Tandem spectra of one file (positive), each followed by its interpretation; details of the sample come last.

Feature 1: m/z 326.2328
135.117 0.03
138.091 0.04
146.042 0.04
147.113 0.04
164.142 0.12 (C11H18N+)
170.118 0.06 (C9H16NO2+)
208.132 0.12 (C12H18NO2+)
224.163 0.12
226.109 0.08
230.155 0.04
231.161 0.13 (C15H21NO+•)
262.181 1.00 (C16H24NO2+)
263.184 0.13
264.195 0.22 (C16H26NO2+)
266.176 0.10 (C15H24NO3+)
282.172 0.11
308.223 0.07 (C18H30NO3+)
326.231 0.03 (C18H32NO4+ precursor)
Assignment: Likely formula C18H31NO4 ([M+H]+, ion C18H32NO4+). RT 252 s.
Ranked candidates for C18H31NO4 [M+H]+: CCCC(NOCC)=C1C(=O)CC(C2COCCC2C)CC1O: 0.04 | CCOC1OC(C(=O)N2CCCC2)=CC(C(C)C)C1CCCO: 0.04 | CCOC(C)C=CC=CC(O)CCC=CC(=O)NCC(C)(C)O: 0.04 | CCOC1OC(C(=O)NCC2CC2)=CC(C(C)C)C1CCCO: 0.03 | not listed: 0.85

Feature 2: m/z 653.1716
85.028 0.02
97.031 0.03
103.037 0.02
109.028 0.02
127.040 0.18 (C6H7O3+)
145.048 0.03
167.067 0.02
205.075 0.02
332.053 0.05
347.076 1.00 (C17H15O8+)
348.079 0.18
349.075 0.02
553.221 0.03
Assignment: Ion formula C29H33O17+; adduct and structure open. RT 254 s.

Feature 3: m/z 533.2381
161.060 1.00 (C10H9O2+)
162.064 0.14
175.076 0.16 (C11H11O2+)
185.096 0.11 (C13H13O+)
187.076 0.16 (C12H11O2+)
205.050 0.24 (C11H9O4+)
215.106 0.14 (C14H15O2+)
243.102 0.17 (C15H15O3+)
339.195 0.16 (C22H27O3+)
349.180 0.15 (C23H25O3+)
367.191 0.25 (C23H27O4+)
369.206 0.21 (C23H29O4+)
385.203 0.13
391.192 0.12 (C25H27O4+)
409.197 0.14
411.215 0.12 (C25H31O5+)
469.224 0.15
515.229 0.15 (C28H35O9+)
Assignment: Likely formula C28H36O10 ([M+H]+, ion C28H37O10+). RT 258 s.
Ranked candidates for C28H36O10 [M+H]+: Nomilinic acid, CC(=O)OC(CC(=O)O)C1(C)C(C(C)(C)O)CC(=O)C2(C)C1CCC1(C)C(c3ccoc3)OC(=O)C3OC312: 0.41 | CC(=O)OC1CC(=O)OCC12C(C(C)(C)O)CC(O)C1(C)C2CCC2(C)C(c3ccoc3)OC(=O)C3OC321: 0.03 | CC(=O)OC1CC2C(C)(C)OC(=O)CC(O)C2(C)C2C(O)CC3(C)C(c4ccoc4)OC(=O)C4OC43C12C: 0.03 | CC(=O)OC1CC(=O)OC(C)(C)C2C(O)C(O)C3(C)C(CCC4(C)C(c5ccoc5)OC(=O)C5OC543)C12C (in silico): 0.03 | CC(=O)OC(C)(C)C1C(=O)CC2(C)C(CCC3(C)C(c4ccoc4)OC(=O)C4OC432)C1(C)C(O)CC(=O)O: 0.03 | not listed: 0.47

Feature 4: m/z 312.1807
81.070 0.14 (C6H9+)
95.085 0.20 (C7H11+)
114.018 0.07 (C4H4NO3+)
128.034 0.09 (C5H6NO3+)
137.132 1.00 (C10H17+)
138.135 0.10
140.034 0.23 (C6H6NO3+)
158.045 0.23 (C6H8NO4+)
176.055 0.17 (C6H10NO5+)
188.055 0.11 (C7H10NO5+)
206.154 0.06 (C13H20NO+)
224.166 0.11
238.145 0.13
248.163 0.11 (C15H22NO2+)
250.180 0.16 (C15H24NO2+)
266.175 0.09 (C15H24NO3+)
284.187 0.09
312.181 0.99 (C16H26NO5+ precursor)
Assignment: Likely formula C16H25NO5 ([M+H]+, ion C16H26NO5+). RT 260 s.

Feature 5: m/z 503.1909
119.084 0.06
137.059 1.00 (C8H9O2+)
138.061 0.08
161.059 0.14 (C10H9O2+)
175.075 0.19 (C11H11O2+)
177.054 0.12 (C10H9O3+)
187.074 0.14 (C12H11O2+)
188.074 0.06
199.074 0.12
219.077 0.05
247.076 0.09 (C17H11O2+)
251.109 0.31
252.109 0.08
279.102 0.22 (C18H15O3+)
291.099 0.15
292.107 0.06
311.128 0.28 (C19H19O4+)
323.126 0.05
Assignment: Ion formula C26H31O10+; adduct and structure open. RT 270 s.

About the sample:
Source given for the study: food metagenome
MS platform: maXis
Method: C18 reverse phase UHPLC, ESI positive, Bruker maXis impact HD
Material: Lemon_raw
Food category: food_source_plant
Extract: ethanol-water (19:1)
Setting: solid material, frozen
Data set: GFOP - Food - Beverage - Data set 1
Repository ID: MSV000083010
